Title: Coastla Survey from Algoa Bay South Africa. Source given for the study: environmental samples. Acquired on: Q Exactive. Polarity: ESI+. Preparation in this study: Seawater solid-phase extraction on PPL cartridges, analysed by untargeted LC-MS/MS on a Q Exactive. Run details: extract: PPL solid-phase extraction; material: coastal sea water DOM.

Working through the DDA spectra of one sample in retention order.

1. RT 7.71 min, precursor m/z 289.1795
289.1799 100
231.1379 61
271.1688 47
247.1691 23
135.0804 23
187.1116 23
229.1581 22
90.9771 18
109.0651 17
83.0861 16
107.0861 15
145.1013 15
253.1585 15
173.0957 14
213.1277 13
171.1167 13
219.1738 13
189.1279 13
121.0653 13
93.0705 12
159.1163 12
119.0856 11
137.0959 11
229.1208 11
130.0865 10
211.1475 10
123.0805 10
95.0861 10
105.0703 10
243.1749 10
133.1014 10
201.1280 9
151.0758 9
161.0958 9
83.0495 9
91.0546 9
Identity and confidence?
The ion is C18H25O3+.
Fragment ions: 289.1799 precursor; 271.1688 C18H23O2+ loss of H2O; 253.1585 C18H21O+ loss of 2 H2O; 247.1691 C16H23O2+ loss of C2H2O; 243.1749 C17H23O+ loss of CH2O2; 231.1379 C15H19O2+ loss of C3H6O; 229.1581 C16H21O+ loss of C2H4O2; 219.1738 C15H23O+ loss of C3H2O2; 213.1277 C15H17O+ loss of C3H8O2; 211.1475 C16H19+ loss of C2H6O3; 201.1280 C14H17O+ loss of C4H8O2; 189.1279 C13H17O+ loss of C5H8O2; 187.1116 C13H15O+ loss of C5H10O2; 173.0957 C12H13O+ loss of C6H12O2; 171.1167 C13H15+ loss of C5H10O3; 161.0958 C11H13O+ loss of C7H12O2; 159.1163 C12H15+ loss of C6H10O3; 151.0758 C9H11O2+ loss of C9H14O; 145.1013 C11H13+ loss of C7H12O3; 137.0959 C9H13O+ loss of C9H12O2; 135.0804 C9H11O+ loss of C9H14O2; 133.1014 C10H13+ loss of C8H12O3; 123.0805 C8H11O+ loss of C10H14O2; 121.0653 C8H9O+ loss of C10H16O2; 119.0856 C9H11+ loss of C9H14O3; 109.0651 C7H9O+ loss of C11H16O2; 107.0861 C8H11+ loss of C10H14O3; 105.0703 C8H9+ loss of C10H16O3; 95.0861 C7H11+ loss of C11H14O3; 93.0705 C7H9+ loss of C11H16O3; 91.0546 C7H7+ loss of C11H18O3; 83.0861 C6H11+; 83.0495 C5H7O+

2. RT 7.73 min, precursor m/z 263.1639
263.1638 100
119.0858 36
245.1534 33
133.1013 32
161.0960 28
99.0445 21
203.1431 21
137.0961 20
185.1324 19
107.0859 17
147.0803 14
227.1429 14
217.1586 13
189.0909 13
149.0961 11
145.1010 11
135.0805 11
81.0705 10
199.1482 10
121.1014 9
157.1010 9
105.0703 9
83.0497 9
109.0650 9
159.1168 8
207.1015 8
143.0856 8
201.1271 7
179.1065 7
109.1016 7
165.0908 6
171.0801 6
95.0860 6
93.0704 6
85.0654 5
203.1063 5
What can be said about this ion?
Level 3: related to the [M+H-H2O]+ ion of Walleminone, C=C1CC(O)C(O)C(C)C(=O)CC2C1CC2(C)C, with +CO (+27.9949 Da). 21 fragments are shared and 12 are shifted. Ion formula C16H23O3+. Treat the relationship as a lead only.
Fragment ions: 263.1638 precursor; 245.1534 C16H21O2+ loss of H2O; 227.1429 C16H19O+ loss of 2 H2O; 217.1586 C15H21O+ loss of CH2O2; 207.1015 C12H15O3+ loss of C4H8; 203.1431 C14H19O+ loss of C2H4O2; 203.1063 C13H15O2+ loss of C3H8O; 201.1271 C14H17O+ loss of C2H6O2; 199.1482 C15H19+ loss of CH2O2 + H2O; 189.0909 C12H13O2+ loss of C4H10O; 179.1065 C11H15O2+ loss of C5H8O; 165.0908 C10H13O2+ loss of C6H10O; 161.0960 C11H13O+ loss of C5H10O2; 159.1168 C12H15+ loss of C4H8O3; 157.1010 C12H13+ loss of C4H10O3; 149.0961 C10H13O+ loss of C6H10O2; 147.0803 C10H11O+ loss of C6H12O2; 145.1010 C11H13+ loss of C5H10O3; 143.0856 C11H11+ loss of C5H12O3; 137.0961 C9H13O+ loss of C7H10O2; 135.0805 C9H11O+ loss of C7H12O2; 133.1013 C10H13+ loss of C6H10O3; 121.1014 C9H13+ loss of C7H10O3; 119.0858 C9H11+ loss of C7H12O3; 109.1016 C8H13+ loss of C8H10O3; 109.0650 C7H9O+ loss of C9H14O2; 107.0859 C8H11+ loss of C8H12O3; 105.0703 C8H9+ loss of C8H14O3; 95.0860 C7H11+ loss of C9H12O3; 93.0704 C7H9+ loss of C9H14O3; 83.0497 C5H7O+ loss of C11H16O2; 81.0705 C6H9+ loss of C10H14O3

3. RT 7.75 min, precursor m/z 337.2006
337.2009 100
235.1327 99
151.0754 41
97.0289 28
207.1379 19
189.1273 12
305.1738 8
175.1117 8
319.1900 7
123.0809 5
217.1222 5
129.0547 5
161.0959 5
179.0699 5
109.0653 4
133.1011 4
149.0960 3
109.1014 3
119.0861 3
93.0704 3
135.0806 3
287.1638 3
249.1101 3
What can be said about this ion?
The ion is C19H29O5+.
Fragment ions: 337.2009 precursor; 319.1900 C19H27O4+ loss of H2O; 235.1327 C14H19O3+ loss of C5H10O2; 217.1222 C14H17O2+ loss of C5H12O3; 207.1379 C13H19O2+ loss of C6H10O3; 189.1273 C13H17O+ loss of C6H12O4; 179.0699 C10H11O3+ loss of C9H18O2; 175.1117 C12H15O+ loss of C7H14O4; 161.0959 C11H13O+ loss of C8H16O4; 151.0754 C9H11O2+ loss of C10H18O3; 129.0547 C6H9O3+; 123.0809 C8H11O+; 109.0653 C7H9O+; 97.0289 C5H5O2+

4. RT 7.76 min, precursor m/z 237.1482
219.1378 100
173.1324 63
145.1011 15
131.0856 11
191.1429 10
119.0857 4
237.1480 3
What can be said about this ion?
Likely formula C14H20O3 ([M+H]+, ion C14H21O3+).
Fragment ions: 237.1480 precursor; 219.1378 C14H19O2+ loss of H2O; 191.1429 C13H19O+ loss of CH2O2; 173.1324 C13H17+ loss of CH2O2 + H2O; 145.1011 C11H13+ loss of C3H8O3; 131.0856 C10H11+ loss of C4H10O3; 119.0857 C9H11+ loss of C5H10O3

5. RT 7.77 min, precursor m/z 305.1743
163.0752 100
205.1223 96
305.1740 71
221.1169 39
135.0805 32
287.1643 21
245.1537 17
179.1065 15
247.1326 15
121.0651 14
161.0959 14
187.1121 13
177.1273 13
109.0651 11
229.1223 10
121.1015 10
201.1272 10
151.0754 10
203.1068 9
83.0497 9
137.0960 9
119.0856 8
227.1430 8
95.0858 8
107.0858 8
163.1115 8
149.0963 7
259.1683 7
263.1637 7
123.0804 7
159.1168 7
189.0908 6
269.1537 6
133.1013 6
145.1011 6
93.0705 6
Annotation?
The ion is C18H25O4+.
Fragment ions: 305.1740 precursor; 287.1643 C18H23O3+ loss of H2O; 269.1537 C18H21O2+ loss of 2 H2O; 263.1637 C16H23O3+ loss of C2H2O; 247.1326 C15H19O3+ loss of C3H6O; 245.1537 C16H21O2+ loss of C2H4O2; 229.1223 C15H17O2+ loss of C3H8O2; 227.1430 C16H19O+ loss of C2H6O3; 221.1169 C13H17O3+ loss of C5H8O; 205.1223 C13H17O2+ loss of C5H8O2; 203.1068 C13H15O2+ loss of C5H10O2; 201.1272 C14H17O+ loss of C4H8O3; 189.0908 C12H13O2+ loss of C6H12O2; 187.1121 C13H15O+ loss of C5H10O3; 179.1065 C11H15O2+ loss of C7H10O2; 177.1273 C12H17O+ loss of C6H8O3; 163.1115 C11H15O+ loss of C7H10O3; 163.0752 C10H11O2+ loss of C8H14O2; 161.0959 C11H13O+ loss of C7H12O3; 159.1168 C12H15+ loss of C6H10O4; 151.0754 C9H11O2+ loss of C9H14O2; 149.0963 C10H13O+ loss of C8H12O3; 145.1011 C11H13+ loss of C7H12O4; 137.0960 C9H13O+ loss of C9H12O3; 135.0805 C9H11O+ loss of C9H14O3; 133.1013 C10H13+ loss of C8H12O4; 123.0804 C8H11O+ loss of C10H14O3; 121.1015 C9H13+ loss of C9H12O4; 121.0651 C8H9O+ loss of C10H16O3; 119.0856 C9H11+ loss of C9H14O4; 109.0651 C7H9O+ loss of C11H16O3; 107.0858 C8H11+ loss of C10H14O4; 95.0858 C7H11+; 93.0705 C7H9+; 83.0497 C5H7O+

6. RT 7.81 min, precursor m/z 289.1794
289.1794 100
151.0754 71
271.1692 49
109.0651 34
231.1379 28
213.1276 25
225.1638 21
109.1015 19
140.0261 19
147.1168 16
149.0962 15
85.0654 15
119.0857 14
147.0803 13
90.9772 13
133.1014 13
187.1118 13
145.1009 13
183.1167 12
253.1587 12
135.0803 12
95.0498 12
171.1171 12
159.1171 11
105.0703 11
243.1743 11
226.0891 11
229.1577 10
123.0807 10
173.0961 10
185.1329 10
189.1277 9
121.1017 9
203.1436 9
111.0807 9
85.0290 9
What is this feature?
The ion is C18H25O3+.
Fragment ions: 289.1794 precursor; 271.1692 C18H23O2+ loss of H2O; 253.1587 C18H21O+ loss of 2 H2O; 243.1743 C17H23O+ loss of CH2O2; 231.1379 C15H19O2+ loss of C3H6O; 225.1638 C17H21+ loss of CH2O2 + H2O; 213.1276 C15H17O+ loss of C3H8O2; 203.1436 C14H19O+ loss of C4H6O2; 189.1277 C13H17O+ loss of C5H8O2; 187.1118 C13H15O+ loss of C5H10O2; 185.1329 C14H17+ loss of C4H8O3; 183.1167 C14H15+ loss of C4H10O3; 173.0961 C12H13O+ loss of C6H12O2; 171.1171 C13H15+ loss of C5H10O3; 159.1171 C12H15+ loss of C6H10O3; 151.0754 C9H11O2+ loss of C9H14O; 149.0962 C10H13O+ loss of C8H12O2; 147.1168 C11H15+ loss of C7H10O3; 147.0803 C10H11O+ loss of C8H14O2; 145.1009 C11H13+ loss of C7H12O3; 135.0803 C9H11O+ loss of C9H14O2; 133.1014 C10H13+ loss of C8H12O3; 123.0807 C8H11O+ loss of C10H14O2; 121.1017 C9H13+ loss of C9H12O3; 119.0857 C9H11+ loss of C9H14O3; 111.0807 C7H11O+ loss of C11H14O2; 109.1015 C8H13+ loss of C10H12O3; 109.0651 C7H9O+ loss of C11H16O2; 105.0703 C8H9+ loss of C10H16O3; 95.0498 C6H7O+ loss of C12H18O2; 85.0654 C5H9O+; 85.0290 C4H5O2+

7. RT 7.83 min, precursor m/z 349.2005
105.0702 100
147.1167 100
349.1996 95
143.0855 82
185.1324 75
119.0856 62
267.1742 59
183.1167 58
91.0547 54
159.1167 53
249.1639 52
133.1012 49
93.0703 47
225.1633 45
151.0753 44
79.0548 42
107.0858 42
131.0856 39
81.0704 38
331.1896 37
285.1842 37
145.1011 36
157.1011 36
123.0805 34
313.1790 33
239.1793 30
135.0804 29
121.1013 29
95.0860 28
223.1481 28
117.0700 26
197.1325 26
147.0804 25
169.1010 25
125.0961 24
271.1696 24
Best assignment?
The ion is C20H29O5+.
Fragment ions: 349.1996 precursor; 271.1696 C18H23O2+ loss of C2H6O3; 267.1742 C19H23O+ loss of CH6O4; 249.1639 C19H21+ loss of CH8O5; 239.1793 C18H23+ loss of C2H6O5; 225.1633 C17H21+ loss of C3H8O5; 223.1481 C17H19+ loss of C3H10O5; 197.1325 C15H17+ loss of C5H12O5; 185.1324 C14H17+ loss of C6H12O5; 183.1167 C14H15+ loss of C6H14O5; 169.1010 C13H13+ loss of C7H16O5; 159.1167 C12H15+ loss of C8H14O5; 157.1011 C12H13+ loss of C8H16O5; 151.0753 C9H11O2+ loss of C11H18O3; 147.1167 C11H15+; 147.0804 C10H11O+; 145.1011 C11H13+; 143.0855 C11H11+; 135.0804 C9H11O+; 133.1012 C10H13+; 131.0856 C10H11+; 125.0961 C8H13O+; 123.0805 C8H11O+; 121.1013 C9H13+; 119.0856 C9H11+; 117.0700 C9H9+; 107.0858 C8H11+; 105.0702 C8H9+; 95.0860 C7H11+; 93.0703 C7H9+; 91.0547 C7H7+; 81.0704 C6H9+; 79.0548 C6H7+

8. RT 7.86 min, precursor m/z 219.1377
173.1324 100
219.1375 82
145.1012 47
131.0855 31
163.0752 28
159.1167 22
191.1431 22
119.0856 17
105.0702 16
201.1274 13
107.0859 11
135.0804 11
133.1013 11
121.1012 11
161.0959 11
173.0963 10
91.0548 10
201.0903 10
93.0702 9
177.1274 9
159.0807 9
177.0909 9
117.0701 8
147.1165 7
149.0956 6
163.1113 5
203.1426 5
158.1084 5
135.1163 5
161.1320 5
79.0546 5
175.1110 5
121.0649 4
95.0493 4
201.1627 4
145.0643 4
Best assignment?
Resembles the [M+H-H2O]+ spectrum of parthenolide (C=C1C(=O)OC2C1CCC(C)=CCCC1(C)OC21, m/z 231.1380); the precursor differs by -C. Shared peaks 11, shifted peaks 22. That gives C14H19O2+. The link is tentative.
Fragment ions: 219.1375 precursor; 201.1274 C14H17O+ loss of H2O; 191.1431 C13H19O+ loss of CO; 177.1274 C12H17O+ loss of C2H2O; 177.0909 C11H13O2+ loss of C3H6; 173.1324 C13H17+ loss of CH2O2; 173.0963 C12H13O+ loss of C2H6O; 163.1113 C11H15O+ loss of C3H4O; 163.0752 C10H11O2+ loss of C4H8; 161.0959 C11H13O+ loss of C3H6O; 159.1167 C12H15+ loss of C2H4O2; 159.0807 C11H11O+ loss of C3H8O; 149.0956 C10H13O+ loss of C4H6O; 147.1165 C11H15+ loss of C3H4O2; 145.1012 C11H13+ loss of C3H6O2; 145.0643 C10H9O+ loss of C4H10O; 135.0804 C9H11O+ loss of C5H8O; 133.1013 C10H13+ loss of C4H6O2; 131.0855 C10H11+ loss of C4H8O2; 121.1012 C9H13+ loss of C5H6O2; 121.0649 C8H9O+ loss of C6H10O; 119.0856 C9H11+ loss of C5H8O2; 117.0701 C9H9+ loss of C5H10O2; 107.0859 C8H11+ loss of C6H8O2; 105.0702 C8H9+ loss of C6H10O2; 93.0702 C7H9+ loss of C7H10O2; 91.0548 C7H7+ loss of C7H12O2; 79.0546 C6H7+ loss of C8H12O2

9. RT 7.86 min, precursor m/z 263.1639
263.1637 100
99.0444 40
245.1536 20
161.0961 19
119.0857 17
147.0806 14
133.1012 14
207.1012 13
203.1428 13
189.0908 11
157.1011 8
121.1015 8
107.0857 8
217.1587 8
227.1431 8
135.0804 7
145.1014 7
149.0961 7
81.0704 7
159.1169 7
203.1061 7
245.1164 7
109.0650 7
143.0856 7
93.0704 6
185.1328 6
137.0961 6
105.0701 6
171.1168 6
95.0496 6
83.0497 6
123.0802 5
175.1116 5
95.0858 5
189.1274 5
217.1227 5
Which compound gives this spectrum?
The ion is C16H23O3+.
Fragment ions: 263.1637 precursor; 245.1536 C16H21O2+ loss of H2O; 227.1431 C16H19O+ loss of 2 H2O; 217.1587 C15H21O+ loss of CH2O2; 217.1227 C14H17O2+ loss of C2H6O; 207.1012 C12H15O3+ loss of C4H8; 203.1428 C14H19O+ loss of C2H4O2; 203.1061 C13H15O2+ loss of C3H8O; 189.1274 C13H17O+ loss of C3H6O2; 189.0908 C12H13O2+ loss of C4H10O; 185.1328 C14H17+ loss of C2H6O3; 175.1116 C12H15O+ loss of C4H8O2; 171.1168 C13H15+ loss of C3H8O3; 161.0961 C11H13O+ loss of C5H10O2; 159.1169 C12H15+ loss of C4H8O3; 157.1011 C12H13+ loss of C4H10O3; 149.0961 C10H13O+ loss of C6H10O2; 147.0806 C10H11O+ loss of C6H12O2; 145.1014 C11H13+ loss of C5H10O3; 143.0856 C11H11+ loss of C5H12O3; 137.0961 C9H13O+ loss of C7H10O2; 135.0804 C9H11O+ loss of C7H12O2; 133.1012 C10H13+ loss of C6H10O3; 123.0802 C8H11O+ loss of C8H12O2; 121.1015 C9H13+ loss of C7H10O3; 119.0857 C9H11+ loss of C7H12O3; 109.0650 C7H9O+ loss of C9H14O2; 107.0857 C8H11+ loss of C8H12O3; 105.0701 C8H9+ loss of C8H14O3; 99.0444 C5H7O2+ loss of C11H16O; 95.0858 C7H11+ loss of C9H12O3; 95.0496 C6H7O+ loss of C10H16O2; 93.0704 C7H9+ loss of C9H14O3; 83.0497 C5H7O+ loss of C11H16O2; 81.0704 C6H9+ loss of C10H14O3

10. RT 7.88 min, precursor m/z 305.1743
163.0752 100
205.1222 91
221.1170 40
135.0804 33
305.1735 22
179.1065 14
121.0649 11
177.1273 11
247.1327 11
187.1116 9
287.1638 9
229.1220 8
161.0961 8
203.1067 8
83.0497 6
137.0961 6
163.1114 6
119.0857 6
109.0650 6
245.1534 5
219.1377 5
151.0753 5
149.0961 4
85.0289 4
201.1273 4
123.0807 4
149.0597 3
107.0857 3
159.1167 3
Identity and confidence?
The ion is C18H25O4+.
Fragment ions: 305.1735 precursor; 287.1638 C18H23O3+ loss of H2O; 247.1327 C15H19O3+ loss of C3H6O; 245.1534 C16H21O2+ loss of C2H4O2; 229.1220 C15H17O2+ loss of C3H8O2; 221.1170 C13H17O3+ loss of C5H8O; 219.1377 C14H19O2+ loss of C4H6O2; 205.1222 C13H17O2+ loss of C5H8O2; 203.1067 C13H15O2+ loss of C5H10O2; 187.1116 C13H15O+ loss of C5H10O3; 179.1065 C11H15O2+ loss of C7H10O2; 177.1273 C12H17O+ loss of C6H8O3; 163.1114 C11H15O+ loss of C7H10O3; 163.0752 C10H11O2+ loss of C8H14O2; 161.0961 C11H13O+ loss of C7H12O3; 151.0753 C9H11O2+ loss of C9H14O2; 149.0961 C10H13O+ loss of C8H12O3; 137.0961 C9H13O+ loss of C9H12O3; 135.0804 C9H11O+ loss of C9H14O3; 121.0649 C8H9O+ loss of C10H16O3; 119.0857 C9H11+ loss of C9H14O4; 109.0650 C7H9O+ loss of C11H16O3; 85.0289 C4H5O2+; 83.0497 C5H7O+

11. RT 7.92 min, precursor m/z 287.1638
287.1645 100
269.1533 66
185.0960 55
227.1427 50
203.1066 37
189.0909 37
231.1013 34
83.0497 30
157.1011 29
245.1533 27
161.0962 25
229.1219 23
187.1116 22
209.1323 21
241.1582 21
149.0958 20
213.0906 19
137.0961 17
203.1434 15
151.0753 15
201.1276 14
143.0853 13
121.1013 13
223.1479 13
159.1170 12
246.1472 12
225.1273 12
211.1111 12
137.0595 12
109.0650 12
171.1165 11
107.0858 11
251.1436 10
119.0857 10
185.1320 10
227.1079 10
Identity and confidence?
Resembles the [M+H-H2O]+ spectrum of parthenolide (C=C1C(=O)OC2C1CCC(C)=CCCC1(C)OC21, m/z 231.1380); the precursor differs by +C3H4O. 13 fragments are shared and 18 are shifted. Ion formula C18H23O3+. The formula is firmer than the structure.
Fragment ions: 287.1645 precursor; 269.1533 C18H21O2+ loss of H2O; 251.1436 C18H19O+ loss of 2 H2O; 245.1533 C16H21O2+ loss of C2H2O; 241.1582 C17H21O+ loss of CH2O2; 231.1013 C14H15O3+ loss of C4H8; 229.1219 C15H17O2+ loss of C3H6O; 227.1427 C16H19O+ loss of C2H4O2; 227.1079 C15H15O2+ loss of C3H8O; 225.1273 C16H17O+ loss of C2H6O2; 213.0906 C14H13O2+ loss of C4H10O; 203.1434 C14H19O+ loss of C4H4O2; 203.1066 C13H15O2+ loss of C5H8O; 201.1276 C14H17O+ loss of C4H6O2; 189.0909 C12H13O2+ loss of C6H10O; 187.1116 C13H15O+ loss of C5H8O2; 185.1320 C14H17+ loss of C4H6O3; 185.0960 C13H13O+ loss of C5H10O2; 171.1165 C13H15+ loss of C5H8O3; 161.0962 C11H13O+ loss of C7H10O2; 159.1170 C12H15+ loss of C6H8O3; 157.1011 C12H13+ loss of C6H10O3; 151.0753 C9H11O2+ loss of C9H12O; 149.0958 C10H13O+ loss of C8H10O2; 143.0853 C11H11+ loss of C7H12O3; 137.0961 C9H13O+ loss of C9H10O2; 137.0595 C8H9O2+ loss of C10H14O; 121.1013 C9H13+ loss of C9H10O3; 119.0857 C9H11+ loss of C9H12O3; 107.0858 C8H11+ loss of C10H12O3

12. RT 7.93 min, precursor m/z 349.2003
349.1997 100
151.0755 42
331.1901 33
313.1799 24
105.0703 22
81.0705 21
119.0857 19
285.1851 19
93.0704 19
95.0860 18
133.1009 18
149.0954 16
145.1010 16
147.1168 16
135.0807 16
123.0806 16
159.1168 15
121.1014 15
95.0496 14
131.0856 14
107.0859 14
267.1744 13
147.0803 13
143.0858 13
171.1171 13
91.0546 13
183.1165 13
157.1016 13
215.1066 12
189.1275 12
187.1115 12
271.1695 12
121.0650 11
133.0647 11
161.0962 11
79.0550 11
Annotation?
Likely formula C20H28O5 ([M+H]+, ion C20H29O5+).
Fragment ions: 349.1997 precursor; 331.1901 C20H27O4+ loss of H2O; 313.1799 C20H25O3+ loss of 2 H2O; 285.1851 C19H25O2+ loss of CH2O2 + H2O; 271.1695 C18H23O2+ loss of C2H6O3; 267.1744 C19H23O+ loss of CH6O4; 215.1066 C14H15O2+ loss of C6H14O3; 189.1275 C13H17O+ loss of C7H12O4; 187.1115 C13H15O+ loss of C7H14O4; 183.1165 C14H15+ loss of C6H14O5; 171.1171 C13H15+ loss of C7H14O5; 161.0962 C11H13O+ loss of C9H16O4; 159.1168 C12H15+ loss of C8H14O5; 157.1016 C12H13+ loss of C8H16O5; 151.0755 C9H11O2+ loss of C11H18O3; 149.0954 C10H13O+; 147.1168 C11H15+; 147.0803 C10H11O+; 145.1010 C11H13+; 143.0858 C11H11+; 135.0807 C9H11O+; 133.1009 C10H13+; 133.0647 C9H9O+; 131.0856 C10H11+; 123.0806 C8H11O+; 121.1014 C9H13+; 121.0650 C8H9O+; 119.0857 C9H11+; 107.0859 C8H11+; 105.0703 C8H9+; 95.0860 C7H11+; 95.0496 C6H7O+; 93.0704 C7H9+; 91.0546 C7H7+; 81.0705 C6H9+; 79.0550 C6H7+

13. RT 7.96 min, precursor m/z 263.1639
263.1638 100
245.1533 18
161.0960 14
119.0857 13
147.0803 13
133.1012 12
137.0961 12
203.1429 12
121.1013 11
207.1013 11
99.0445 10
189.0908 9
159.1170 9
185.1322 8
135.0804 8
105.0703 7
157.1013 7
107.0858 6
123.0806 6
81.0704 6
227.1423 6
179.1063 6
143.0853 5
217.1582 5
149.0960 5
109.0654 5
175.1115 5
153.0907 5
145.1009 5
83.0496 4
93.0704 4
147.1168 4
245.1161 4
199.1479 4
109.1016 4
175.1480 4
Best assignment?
The ion is C16H23O3+.
Fragment ions: 263.1638 precursor; 245.1533 C16H21O2+ loss of H2O; 217.1582 C15H21O+ loss of CH2O2; 207.1013 C12H15O3+ loss of C4H8; 203.1429 C14H19O+ loss of C2H4O2; 199.1479 C15H19+ loss of CH2O2 + H2O; 189.0908 C12H13O2+ loss of C4H10O; 185.1322 C14H17+ loss of C2H6O3; 179.1063 C11H15O2+ loss of C5H8O; 175.1480 C13H19+ loss of C3H4O3; 175.1115 C12H15O+ loss of C4H8O2; 161.0960 C11H13O+ loss of C5H10O2; 159.1170 C12H15+ loss of C4H8O3; 157.1013 C12H13+ loss of C4H10O3; 153.0907 C9H13O2+ loss of C7H10O; 149.0960 C10H13O+ loss of C6H10O2; 147.1168 C11H15+ loss of C5H8O3; 147.0803 C10H11O+ loss of C6H12O2; 145.1009 C11H13+ loss of C5H10O3; 143.0853 C11H11+ loss of C5H12O3; 137.0961 C9H13O+ loss of C7H10O2; 135.0804 C9H11O+ loss of C7H12O2; 133.1012 C10H13+ loss of C6H10O3; 123.0806 C8H11O+ loss of C8H12O2; 121.1013 C9H13+ loss of C7H10O3; 119.0857 C9H11+ loss of C7H12O3; 109.1016 C8H13+ loss of C8H10O3; 109.0654 C7H9O+ loss of C9H14O2; 107.0858 C8H11+ loss of C8H12O3; 105.0703 C8H9+ loss of C8H14O3; 99.0445 C5H7O2+ loss of C11H16O; 93.0704 C7H9+ loss of C9H14O3; 83.0496 C5H7O+ loss of C11H16O2; 81.0704 C6H9+ loss of C10H14O3

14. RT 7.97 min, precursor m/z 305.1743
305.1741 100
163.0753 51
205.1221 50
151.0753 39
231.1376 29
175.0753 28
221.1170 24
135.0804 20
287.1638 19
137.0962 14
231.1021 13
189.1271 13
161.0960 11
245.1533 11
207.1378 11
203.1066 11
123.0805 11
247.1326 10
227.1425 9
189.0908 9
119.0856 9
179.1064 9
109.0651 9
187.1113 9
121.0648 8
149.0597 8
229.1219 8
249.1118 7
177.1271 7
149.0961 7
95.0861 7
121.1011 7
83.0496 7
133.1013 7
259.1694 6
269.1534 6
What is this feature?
The ion is C18H25O4+.
Fragment ions: 305.1741 precursor; 287.1638 C18H23O3+ loss of H2O; 269.1534 C18H21O2+ loss of 2 H2O; 259.1694 C17H23O2+ loss of CH2O2; 249.1118 C14H17O4+ loss of C4H8; 247.1326 C15H19O3+ loss of C3H6O; 245.1533 C16H21O2+ loss of C2H4O2; 231.1376 C15H19O2+ loss of C3H6O2; 231.1021 C14H15O3+ loss of C4H10O; 229.1219 C15H17O2+ loss of C3H8O2; 227.1425 C16H19O+ loss of C2H6O3; 221.1170 C13H17O3+ loss of C5H8O; 207.1378 C13H19O2+ loss of C5H6O2; 205.1221 C13H17O2+ loss of C5H8O2; 203.1066 C13H15O2+ loss of C5H10O2; 189.1271 C13H17O+ loss of C5H8O3; 189.0908 C12H13O2+ loss of C6H12O2; 187.1113 C13H15O+ loss of C5H10O3; 179.1064 C11H15O2+ loss of C7H10O2; 177.1271 C12H17O+ loss of C6H8O3; 175.0753 C11H11O2+ loss of C7H14O2; 163.0753 C10H11O2+ loss of C8H14O2; 161.0960 C11H13O+ loss of C7H12O3; 151.0753 C9H11O2+ loss of C9H14O2; 149.0961 C10H13O+ loss of C8H12O3; 149.0597 C9H9O2+ loss of C9H16O2; 137.0962 C9H13O+ loss of C9H12O3; 135.0804 C9H11O+ loss of C9H14O3; 133.1013 C10H13+ loss of C8H12O4; 123.0805 C8H11O+ loss of C10H14O3; 121.1011 C9H13+ loss of C9H12O4; 121.0648 C8H9O+ loss of C10H16O3; 119.0856 C9H11+ loss of C9H14O4; 109.0651 C7H9O+ loss of C11H16O3; 95.0861 C7H11+; 83.0496 C5H7O+

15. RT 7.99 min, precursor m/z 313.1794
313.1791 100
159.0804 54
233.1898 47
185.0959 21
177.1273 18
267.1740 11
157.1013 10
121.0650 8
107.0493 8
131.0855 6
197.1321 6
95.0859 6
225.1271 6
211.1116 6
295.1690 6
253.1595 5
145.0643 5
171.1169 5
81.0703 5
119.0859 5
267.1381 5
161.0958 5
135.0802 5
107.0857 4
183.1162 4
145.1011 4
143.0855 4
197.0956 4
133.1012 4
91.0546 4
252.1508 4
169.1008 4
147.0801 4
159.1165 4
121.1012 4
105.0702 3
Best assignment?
The ion is C20H25O3+.
Fragment ions: 313.1791 precursor; 295.1690 C20H23O2+ loss of H2O; 267.1740 C19H23O+ loss of CH2O2; 267.1381 C18H19O2+ loss of C2H6O; 253.1595 C18H21O+ loss of C2H4O2; 225.1271 C16H17O+ loss of C4H8O2; 211.1116 C15H15O+ loss of C5H10O2; 197.1321 C15H17+ loss of C5H8O3; 197.0956 C14H13O+ loss of C6H12O2; 185.0959 C13H13O+ loss of C7H12O2; 183.1162 C14H15+ loss of C6H10O3; 177.1273 C12H17O+ loss of C8H8O2; 171.1169 C13H15+ loss of C7H10O3; 169.1008 C13H13+ loss of C7H12O3; 161.0958 C11H13O+ loss of C9H12O2; 159.1165 C12H15+ loss of C8H10O3; 159.0804 C11H11O+ loss of C9H14O2; 157.1013 C12H13+ loss of C8H12O3; 147.0801 C10H11O+ loss of C10H14O2; 145.1011 C11H13+ loss of C9H12O3; 145.0643 C10H9O+ loss of C10H16O2; 143.0855 C11H11+ loss of C9H14O3; 135.0802 C9H11O+ loss of C11H14O2; 133.1012 C10H13+ loss of C10H12O3; 131.0855 C10H11+ loss of C10H14O3; 121.1012 C9H13+ loss of C11H12O3; 121.0650 C8H9O+ loss of C12H16O2; 119.0859 C9H11+ loss of C11H14O3; 107.0857 C8H11+; 107.0493 C7H7O+; 105.0702 C8H9+; 95.0859 C7H11+; 91.0546 C7H7+; 81.0703 C6H9+

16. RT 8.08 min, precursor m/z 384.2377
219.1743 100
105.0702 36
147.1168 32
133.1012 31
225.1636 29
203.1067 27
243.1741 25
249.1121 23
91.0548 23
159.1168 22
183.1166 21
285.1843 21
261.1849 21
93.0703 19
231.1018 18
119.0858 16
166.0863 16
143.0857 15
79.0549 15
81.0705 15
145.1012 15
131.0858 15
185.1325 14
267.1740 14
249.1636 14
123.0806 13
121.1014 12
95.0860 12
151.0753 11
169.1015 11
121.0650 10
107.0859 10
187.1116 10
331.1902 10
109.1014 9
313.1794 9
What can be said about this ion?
Likely formula C20H30O6 ([M+NH4]+, ion C20H34NO6+).
Fragment ions: 331.1902 C20H27O4+ loss of 2 H2O + NH3; 313.1794 C20H25O3+ loss of H9NO3; 285.1843 C19H25O2+ loss of CH9NO4; 267.1740 C19H23O+ loss of CH11NO5; 261.1849 C17H25O2+ loss of C3H9NO4; 249.1636 C19H21+ loss of CH13NO6; 243.1741 C17H23O+ loss of C3H11NO5; 225.1636 C17H21+ loss of C3H13NO6; 219.1743 C15H23O+ loss of C5H11NO5; 203.1067 C13H15O2+ loss of C7H19NO4; 187.1116 C13H15O+ loss of C7H19NO5; 185.1325 C14H17+ loss of C6H17NO6; 183.1166 C14H15+; 169.1015 C13H13+; 166.0863 C9H12NO2+; 159.1168 C12H15+; 151.0753 C9H11O2+; 147.1168 C11H15+; 145.1012 C11H13+; 143.0857 C11H11+; 133.1012 C10H13+; 131.0858 C10H11+; 123.0806 C8H11O+; 121.1014 C9H13+; 121.0650 C8H9O+; 119.0858 C9H11+; 109.1014 C8H13+; 107.0859 C8H11+; 105.0702 C8H9+; 95.0860 C7H11+; 93.0703 C7H9+; 91.0548 C7H7+; 81.0705 C6H9+; 79.0549 C6H7+
Structure candidates for C20H30O6 [M+NH4]+, most likely first: CC1CCC2(C)C(CC(O)C(O)C23CO3)C1(C)CCC1=CC(O)OC1=O (0.24); other (0.76)

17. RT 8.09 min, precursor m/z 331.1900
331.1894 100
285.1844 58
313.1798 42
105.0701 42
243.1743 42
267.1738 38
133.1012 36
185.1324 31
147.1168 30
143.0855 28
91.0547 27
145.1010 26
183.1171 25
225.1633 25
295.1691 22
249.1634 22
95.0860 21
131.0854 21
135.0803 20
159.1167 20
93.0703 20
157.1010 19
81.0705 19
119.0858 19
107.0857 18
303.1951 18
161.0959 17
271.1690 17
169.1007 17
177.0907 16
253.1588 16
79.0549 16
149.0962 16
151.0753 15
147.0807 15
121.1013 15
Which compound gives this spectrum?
Level 3: related to the [M+H-H2O]+ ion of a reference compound, CC1(C(=O)O)CCCC2(C)C1CCC13CC(CCC21)C1(CO)OC31, with +O -H2 (+13.9793 Da). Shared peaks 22, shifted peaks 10. That gives C20H27O4+. Treat the relationship as a lead only.
Fragment ions: 331.1894 precursor; 313.1798 C20H25O3+ loss of H2O; 295.1691 C20H23O2+ loss of 2 H2O; 285.1844 C19H25O2+ loss of CH2O2; 267.1738 C19H23O+ loss of CH2O2 + H2O; 225.1633 C17H21+ loss of C3H6O4; 185.1324 C14H17+ loss of C6H10O4; 183.1171 C14H15+ loss of C6H12O4; 169.1007 C13H13+ loss of C7H14O4; 161.0959 C11H13O+ loss of C9H14O3; 159.1167 C12H15+ loss of C8H12O4; 157.1010 C12H13+ loss of C8H14O4; 149.0962 C10H13O+ loss of C10H14O3; 147.1168 C11H15+ loss of C9H12O4; 147.0807 C10H11O+ loss of C10H16O3; 145.1010 C11H13+ loss of C9H14O4; 143.0855 C11H11+ loss of C9H16O4; 135.0803 C9H11O+ loss of C11H16O3; 133.1012 C10H13+ loss of C10H14O4; 131.0854 C10H11+; 121.1013 C9H13+; 119.0858 C9H11+; 107.0857 C8H11+; 105.0701 C8H9+; 95.0860 C7H11+; 93.0703 C7H9+; 91.0547 C7H7+; 81.0705 C6H9+; 79.0549 C6H7+

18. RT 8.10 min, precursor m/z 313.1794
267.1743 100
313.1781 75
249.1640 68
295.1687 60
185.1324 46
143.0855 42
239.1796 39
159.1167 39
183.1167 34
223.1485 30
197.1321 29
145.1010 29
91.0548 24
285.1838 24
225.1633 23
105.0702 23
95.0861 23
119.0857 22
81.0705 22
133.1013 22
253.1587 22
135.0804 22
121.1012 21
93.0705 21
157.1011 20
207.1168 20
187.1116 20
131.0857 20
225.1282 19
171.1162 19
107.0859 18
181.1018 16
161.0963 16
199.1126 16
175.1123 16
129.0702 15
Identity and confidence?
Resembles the [M+H]+ spectrum of a known compound (CC1=CC(=O)CC2C1CCC(C)C21COC(c2ccoc2)C1=O, m/z 315.1591); the precursor differs by +CH2 -O. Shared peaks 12, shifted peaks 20. Formula C20H24O3, [M+H]+. The scaffold is a hypothesis. Co-elutes with 17, which gives this ion as a fragment: possibly formed in the source.
Fragment ions: 313.1781 precursor; 295.1687 C20H23O2+ loss of H2O; 267.1743 C19H23O+ loss of CH2O2; 249.1640 C19H21+ loss of CH2O2 + H2O; 239.1796 C18H23+ loss of C2H2O3; 225.1633 C17H21+ loss of C3H4O3; 225.1282 C16H17O+ loss of C4H8O2; 223.1485 C17H19+ loss of C3H6O3; 207.1168 C16H15+ loss of C4H10O3; 199.1126 C14H15O+ loss of C6H10O2; 197.1321 C15H17+ loss of C5H8O3; 187.1116 C13H15O+ loss of C7H10O2; 185.1324 C14H17+ loss of C6H8O3; 183.1167 C14H15+ loss of C6H10O3; 175.1123 C12H15O+ loss of C8H10O2; 171.1162 C13H15+ loss of C7H10O3; 161.0963 C11H13O+ loss of C9H12O2; 159.1167 C12H15+ loss of C8H10O3; 157.1011 C12H13+ loss of C8H12O3; 145.1010 C11H13+ loss of C9H12O3; 143.0855 C11H11+ loss of C9H14O3; 135.0804 C9H11O+ loss of C11H14O2; 133.1013 C10H13+ loss of C10H12O3; 131.0857 C10H11+ loss of C10H14O3; 119.0857 C9H11+ loss of C11H14O3; 107.0859 C8H11+; 105.0702 C8H9+; 95.0861 C7H11+; 93.0705 C7H9+; 81.0705 C6H9+
